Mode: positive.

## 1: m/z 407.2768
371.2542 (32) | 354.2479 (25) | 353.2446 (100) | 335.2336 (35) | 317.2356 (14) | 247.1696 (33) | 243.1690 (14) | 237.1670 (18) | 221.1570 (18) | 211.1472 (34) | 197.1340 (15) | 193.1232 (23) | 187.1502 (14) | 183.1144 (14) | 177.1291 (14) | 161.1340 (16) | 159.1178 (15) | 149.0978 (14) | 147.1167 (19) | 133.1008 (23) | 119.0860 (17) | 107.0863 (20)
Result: Ion formula C24H39O5+; adduct and structure open. Likely class: Steroids and steroid derivatives. Eluted at 283 s.
Annotated peaks: 107.0863 = C8H11+; 119.0860 = C9H11+; 133.1008 = C10H13+; 147.1167 = C11H15+; 159.1178 = C12H15+; 193.1232 = C12H17O2+; 197.1340 = C15H17+; 211.1472 = C16H19+; 237.1670 = C11H25O5+; 247.1696 = C16H23O2+; 335.2336 = C24H31O+ (H8O4 lost); 353.2446 = C24H33O2+ (3 H2O lost); 371.2542 = C24H35O3+ (2 H2O lost)

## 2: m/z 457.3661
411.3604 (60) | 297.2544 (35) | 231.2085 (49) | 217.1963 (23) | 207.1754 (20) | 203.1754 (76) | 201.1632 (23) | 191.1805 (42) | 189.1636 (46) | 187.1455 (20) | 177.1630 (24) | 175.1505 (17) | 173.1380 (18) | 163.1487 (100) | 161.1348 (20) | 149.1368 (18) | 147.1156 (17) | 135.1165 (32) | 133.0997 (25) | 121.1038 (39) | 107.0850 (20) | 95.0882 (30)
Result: Likely formula C30H48O3 ([M+H]+, ion C30H49O3+). Likely class: Prenol lipids. Eluted at 429 s.
Annotated peaks: 107.0850 = C8H11+; 133.0997 = C10H13+; 135.1165 = C10H15+; 147.1156 = C11H15+; 163.1487 = C12H19+; 177.1630 = C13H21+; 189.1636 = C14H21+; 191.1805 = C14H23+; 201.1632 = C15H21+; 207.1754 = C14H23O+; 217.1963 = C16H25+; 231.2085 = C17H27+; 297.2544 = C22H33+; 411.3604 = C29H47O+ (CH2O2 lost)
Structure candidates for C30H48O3 [M+H]+, most likely first: Oleanolic acid, CC1(C)CCC2(C(=O)O)CCC3(C)C(=CCC4C5(C)CCC(O)C(C)(C)C5CCC43C)C2C1, p=30%; Ursolic acid, CC1CCC2(C(=O)O)CCC3(C)C(=CCC4C5(C)CCC(O)C(C)(C)C5CCC43C)C2C1C, p=15%; CC(C)=C1CCC2(C(=O)O)CCC3(C)C(CCC4C5(C)CCC(O)C(C)(C)C5CCC43C)C12, p=8%; 28-oxoallobetulin, CC1(C)CCC23CCC4(C)C(CCC5C6(C)CCC(O)C(C)(C)C6CCC54C)C2C1OC3=O, p=4%; Maprounic acid, CC1(C)CCC2(C(=O)O)CC=C3C(C)(CCC4C3(C)CCC3C(C)(C)C(O)CCC43C)C2C1, p=3%; something else, p=40%

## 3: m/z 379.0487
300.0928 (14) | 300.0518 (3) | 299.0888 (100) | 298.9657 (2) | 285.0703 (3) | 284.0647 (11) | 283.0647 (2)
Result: Likely formula C17H14O8S ([M+H]+, ion C17H15O8S+). Eluted at 303 s.
Annotated peaks: 299.0888 = C17H15O5+ (SO3 lost)

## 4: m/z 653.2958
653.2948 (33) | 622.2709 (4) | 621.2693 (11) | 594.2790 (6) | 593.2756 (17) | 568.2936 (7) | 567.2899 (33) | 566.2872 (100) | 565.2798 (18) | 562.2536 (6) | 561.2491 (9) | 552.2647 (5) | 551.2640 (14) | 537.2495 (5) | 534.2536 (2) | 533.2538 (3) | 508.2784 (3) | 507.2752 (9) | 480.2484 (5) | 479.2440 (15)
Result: Likely formula C37H40N4O7 ([M+H]+, ion C37H41N4O7+). Likely class: Tetrapyrroles and derivatives. Eluted at 488 s.
Annotated peaks: 537.2495 = C32H33N4O4+; 551.2640 = C33H35N4O4+; 561.2491 = C34H33N4O4+ (C3H8O3 lost); 565.2798 = C34H37N4O4+ (C3H4O3 lost); 593.2756 = C35H37N4O5+ (C2H4O2 lost); 621.2693 = C36H37N4O6+ (CH4O lost); 653.2948 = C37H41N4O7+ (precursor)
Structure candidates for C37H40N4O7 [M+H]+, most likely first: C=Cc1c(C)c2cc3nc(c4c5nc(cc6[nH]c(cc1[nH]2)c(C)c6CC)C(C)=C5C(=O)OC4(OC)C(=O)OC)C(CCC(=O)OC)C3C, p=15%; C=Cc1c(C)c2cc3nc(c(C(=O)C(=O)OC)c4nc(cc5[nH]c(cc1[nH]2)c(C)c5CC)C(C)=C4C(=O)OC)C(CCC(=O)OC)C3C (in silico), p=5%; something else, p=80%

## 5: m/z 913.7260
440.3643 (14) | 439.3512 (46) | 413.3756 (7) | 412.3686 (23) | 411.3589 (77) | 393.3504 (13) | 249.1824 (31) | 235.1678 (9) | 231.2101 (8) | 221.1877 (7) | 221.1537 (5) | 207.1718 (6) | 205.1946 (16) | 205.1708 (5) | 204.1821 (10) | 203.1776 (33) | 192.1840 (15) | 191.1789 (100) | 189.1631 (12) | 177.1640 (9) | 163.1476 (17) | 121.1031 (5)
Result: Ion formula C60H97O6+; adduct and structure open. Eluted at 429 s.
Annotated peaks: 163.1476 = C12H19+; 177.1640 = C13H21+; 189.1631 = C14H21+; 191.1789 = C14H23+; 203.1776 = C15H23+; 205.1946 = C15H25+; 221.1537 = C14H21O2+; 221.1877 = C15H25O+; 231.2101 = C17H27+; 235.1678 = C15H23O2+; 249.1824 = C16H25O2+; 393.3504 = C29H45+; 411.3589 = C29H47O+; 413.3756 = C29H49O+
Structure candidates for C30H48O3 [2M+H]+, most likely first: Oleanolic acid, CC1(C)CCC2(C(=O)O)CCC3(C)C(=CCC4C5(C)CCC(O)C(C)(C)C5CCC43C)C2C1, p=30%; Ursolic acid, CC1CCC2(C(=O)O)CCC3(C)C(=CCC4C5(C)CCC(O)C(C)(C)C5CCC43C)C2C1C, p=26%; Katonic acid, CC1(C(=O)O)CCC2(C)CCC3(C)C(=CCC4C5(C)CCC(O)C(C)(C)C5CCC43C)C2C1, p=5%; something else, p=39%

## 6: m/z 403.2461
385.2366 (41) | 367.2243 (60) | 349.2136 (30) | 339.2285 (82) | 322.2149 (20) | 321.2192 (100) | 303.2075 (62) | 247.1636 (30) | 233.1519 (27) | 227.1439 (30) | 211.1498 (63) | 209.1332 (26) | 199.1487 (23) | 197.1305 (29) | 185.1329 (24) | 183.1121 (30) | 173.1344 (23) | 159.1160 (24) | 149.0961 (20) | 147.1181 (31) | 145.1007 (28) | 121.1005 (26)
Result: Ion formula C24H35O5+; adduct and structure open. Likely class: Steroids and steroid derivatives. Eluted at 297 s.
Annotated peaks: 121.1005 = C9H13+; 145.1007 = C11H13+; 147.1181 = C11H15+; 149.0961 = C10H13O+; 159.1160 = C12H15+; 185.1329 = C14H17+; 197.1305 = C15H17+; 199.1487 = C15H19+; 209.1332 = C16H17+; 211.1498 = C16H19+; 227.1439 = C16H19O+; 233.1519 = C15H21O2+; 303.2075 = C23H27+; 321.2192 = C23H29O+ (CH6O4 lost); 339.2285 = C23H31O2+ (CH2O2 + H2O lost); 349.2136 = C24H29O2+ (3 H2O lost); 367.2243 = C24H31O3+ (2 H2O lost); 385.2366 = C24H33O4+ (H2O lost)

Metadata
Source given for the study: animalia
MS platform: maXis
Preparation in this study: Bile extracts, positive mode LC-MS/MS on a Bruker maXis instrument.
Method: positive mode LC-MS/MS, maXis
Material: bile
Study: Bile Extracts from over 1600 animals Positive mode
